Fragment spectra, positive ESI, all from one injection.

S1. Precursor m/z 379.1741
143.1171	186
241.1205	58	C16H17O2+
273.1087	59
273.1470	74	C17H21O3+
283.1313	58	C18H19O3+ loss of C2H8O4
287.1625	67	C18H23O3+ loss of C2H4O4
301.1054	66	C17H17O5+ loss of C3H10O2
301.1410	88	C18H21O4+ loss of C2H6O3
305.1365	72	C17H21O5+ loss of C3H6O2
315.1567	121	C19H23O4+ loss of CH2O2 + H2O
319.1170	64
319.1531	86
333.1679	107	C19H25O5+ loss of CH2O2
343.1516	102	C20H23O5+ loss of 2 H2O
347.1096	72
361.1245	88
361.1619	210	C20H25O6+ loss of H2O
379.1716	999	C20H27O7+ (precursor)
What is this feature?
C20H27O7+; most likely C20H26O7 as [M+H]+. No structure assigned. Confidence 0.95. Retention time: 5.4 min.

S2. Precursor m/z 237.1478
121.0639	9	C8H9O+
135.0797	11	C9H11O+
137.0590	10	C8H9O2+
139.0745	9	C8H11O2+ loss of C6H10O
149.0954	7	C10H13O+ loss of C4H8O2
149.1318	8	C11H17+ loss of C3H4O3
153.0900	7	C9H13O2+ loss of C5H8O
159.1160	127	C12H15+ loss of C2H6O3
161.0954	11	C11H13O+ loss of C3H8O2
163.0745	28	C10H11O2+ loss of C4H10O
173.1315	11	C13H17+ loss of CH2O2 + H2O
177.0900	12	C11H13O2+ loss of C3H8O
177.1265	53	C12H17O+ loss of C2H4O2
181.0850	93	C10H13O3+ loss of C4H8
191.1421	10	C13H19O+ loss of CH2O2
201.1263	10	C14H17O+ loss of 2 H2O
219.1368	62	C14H19O2+ loss of H2O
237.1468	999	C14H21O3+ (precursor)
What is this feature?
Ion formula C14H21O3+; adduct and structure open. Confidence 1.00. Retention time: 5.4 min.

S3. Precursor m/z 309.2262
59.0486	999	C3H7O+
112.1115	93
117.0902	616	C6H13O2+
155.0694	245	C8H11O3+
175.1319	85	C9H19O3+
176.1057	86
203.1051	96
217.0849	76
217.1205	108
231.0995	137
245.1143	142
249.1069	130
263.1234	142
266.1722	79
277.1541	304
281.1154	92
291.1184	166
291.1591	108
Identity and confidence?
C15H33O6+; most likely C15H32O6 as [M+H]+. No structure assigned. Likely class: Organooxygen compounds. Confidence 0.99. Retention time: 5.0 min.
Ranked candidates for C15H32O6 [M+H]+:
- 0.29 PPG (5), CC(O)COC(C)COC(C)COC(C)COC(C)CO
- 0.71 something else

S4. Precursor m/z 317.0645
271.1304	5
271.1677	5
299.1631	6
302.0405	172	C15H10O7+•
303.0437	21
317.0638	999	C16H13O7+ (precursor)
Annotation?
Ion formula C16H13O7+; adduct and structure open. Confidence 1.00. Retention time: 5.6 min.

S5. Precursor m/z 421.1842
278.1006	110
297.1469	69	C19H21O3+
301.1420	59	C18H21O4+
325.1412	49	C20H21O4+ loss of C2H8O4
329.1365	47	C19H21O5+ loss of C3H8O3
329.1731	53	C20H25O4+ loss of C2H4O4
343.1550	68
357.1679	93	C21H25O5+ loss of CH2O2 + H2O
359.1821	55	C21H27O5+ loss of CH2O3
361.1671	51
375.1810	71
377.1576	65	C20H25O7+ loss of C2H4O
377.1898	59
385.1598	53
389.1163	59
389.1591	65
403.1724	147	C22H27O7+ loss of H2O
421.1841	999	C22H29O8+ (precursor)
Annotation?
Ion formula C22H29O8+; adduct and structure open. Confidence 0.99. Retention time: 5.6 min.

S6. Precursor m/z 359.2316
96.0802	19	C6H10N+
107.0848	51	C8H11+
133.1009	32	C10H13+
135.0794	74	C9H11O+
136.1113	26	C9H14N+
149.0952	39	C10H13O+
160.1114	19	C11H14N+
161.0951	57	C11H13O+
164.1061	76	C10H14NO+
176.1064	32	C11H14NO+
178.1222	31	C11H16NO+
188.1056	29	C12H14NO+
196.1337	37
205.1325	223	C12H17N2O+
312.1952	30
341.2220	36
342.2029	37
359.2324	999	C21H31N2O3+ (precursor)
Annotation?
Ion formula C21H31N2O3+; adduct and structure open. Confidence 0.93. Retention time: 4.7 min.

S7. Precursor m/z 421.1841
297.1459	47	C19H21O3+
301.1405	38	C18H21O4+
311.1618	38	C20H23O3+
315.1559	54	C19H23O4+
325.1404	57	C20H21O4+ loss of C2H8O4
329.1389	48
329.1711	46
339.1562	47	C21H23O4+ loss of CH6O4
343.1509	69	C20H23O5+ loss of C2H6O3
357.1671	62	C21H25O5+ loss of CH2O2 + H2O
361.1635	52
375.1790	65
385.1584	50
389.1154	57
389.1619	56
403.1248	39
403.1714	115	C22H27O7+ loss of H2O
421.1840	999	C22H29O8+ (precursor)
Identity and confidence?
C22H29O8+; most likely C22H28O8 as [M+H]+. No structure assigned. Confidence 0.92. Retention time: 5.6 min.

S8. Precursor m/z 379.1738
255.1360	71	C17H19O2+
259.1308	60	C16H19O3+
273.1470	67	C17H21O3+
283.1320	57
287.1604	63
297.1469	62	C19H21O3+ loss of CH6O4
301.1054	60	C17H17O5+ loss of C3H10O2
301.1421	103	C18H21O4+ loss of C2H6O3
315.1578	130	C19H23O4+ loss of CH2O2 + H2O
319.1530	92
329.1339	64
333.1694	110
335.1438	62
343.1524	85	C20H23O5+ loss of 2 H2O
347.1090	74
347.1451	62
361.1619	176	C20H25O6+ loss of H2O
379.1707	999	C20H27O7+ (precursor)
Best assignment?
C20H27O7+; most likely C20H26O7 as [M+H]+. No structure assigned. Confidence 0.96. Retention time: 5.8 min.

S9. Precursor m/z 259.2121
60.0551	228
114.0654	750	C4H8N3O+
114.1268	44	C7H16N+
168.1373	999	C10H18NO+ loss of C2H9N3O
169.1408	69
200.1634	519	C11H22NO2+ loss of CH5N3
201.1669	40
210.1589	423	C11H20N3O+ loss of CH7NO
211.1624	36
217.1898	30
242.1851	140	C12H24N3O2+ loss of NH3
259.2113	973	C12H27N4O2+ (precursor)
What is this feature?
C12H27N4O2+; most likely C12H26N4O2 as [M+H]+. No structure assigned. Likely class: Carboxylic acids and derivatives. Confidence 0.84. Retention time: 4.4 min.

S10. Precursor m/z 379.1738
255.1371	72	C17H19O2+
259.1301	74
273.1474	81	C17H21O3+
287.1262	110	C17H19O4+ loss of C3H8O3
287.1586	65
297.1463	85	C19H21O3+ loss of CH6O4
301.1413	112	C18H21O4+ loss of C2H6O3
315.1226	73
315.1571	140	C19H23O4+ loss of CH2O2 + H2O
319.1538	93
333.1320	89	C18H21O6+ loss of C2H6O
333.1683	125	C19H25O5+ loss of CH2O2
343.1517	108	C20H23O5+ loss of 2 H2O
347.1106	79
347.1559	70
361.1243	114
361.1630	245	C20H25O6+ loss of H2O
379.1704	999	C20H27O7+ (precursor)
Which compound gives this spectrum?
C20H27O7+; most likely C20H26O7 as [M+H]+. No structure assigned. Confidence 0.97. Retention time: 5.0 min.

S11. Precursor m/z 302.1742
74.0594	64	C3H8NO+
135.0796	735	C9H11O+
168.1008	34	C9H14NO2+
220.9820	75
222.9800	85
241.1195	32
242.1213	20
255.1365	23
256.0951	24
256.1382	32
267.1366	174	C18H19O2+ loss of H2O + NH3
270.0753	17
274.1073	18
274.1443	30
284.0928	24
284.1303	43
284.1654	30
302.1739	999	C18H24NO3+ (precursor)
Which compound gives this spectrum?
Ion formula C18H24NO3+; adduct and structure open. Likely class: Benzene and substituted derivatives. Confidence 0.99. Retention time: 5.0 min.

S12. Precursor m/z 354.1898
88.0386	179	C3H6NO2+
95.0847	89	C7H11+
140.0697	68	C7H10NO2+
155.1056	87	C9H15O2+
166.0851	60	C9H12NO2+
175.1107	78	C12H15O+
202.1213	97	C13H16NO+
203.1054	110	C13H15O2+
205.1211	67	C13H17O2+
207.1370	71	C13H19O2+
230.1158	81
234.1474	116	C14H20NO2+
262.1421	203	C15H20NO3+ loss of C3H8O3
294.1682	999	C16H24NO4+ loss of C2H4O2
322.1260	48
322.1620	101	C17H24NO5+ loss of CH4O
336.1411	64
354.1876	701	C18H28NO6+ (precursor)
Best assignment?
C18H28NO6+; most likely C18H27NO6 as [M+H]+. No structure assigned. Likely class: Carboxylic acids and derivatives. Confidence 0.94. Retention time: 4.9 min.
Ranked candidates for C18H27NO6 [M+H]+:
- 0.12 COC(=O)CC1C(C(C)=CC=CC(C)C(=O)OC)CNC1C(=O)OC (in silico)
- 0.88 something else

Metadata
Source given for the study: environmental samples
Acquired on: LTQ Orbitrap Elite
Study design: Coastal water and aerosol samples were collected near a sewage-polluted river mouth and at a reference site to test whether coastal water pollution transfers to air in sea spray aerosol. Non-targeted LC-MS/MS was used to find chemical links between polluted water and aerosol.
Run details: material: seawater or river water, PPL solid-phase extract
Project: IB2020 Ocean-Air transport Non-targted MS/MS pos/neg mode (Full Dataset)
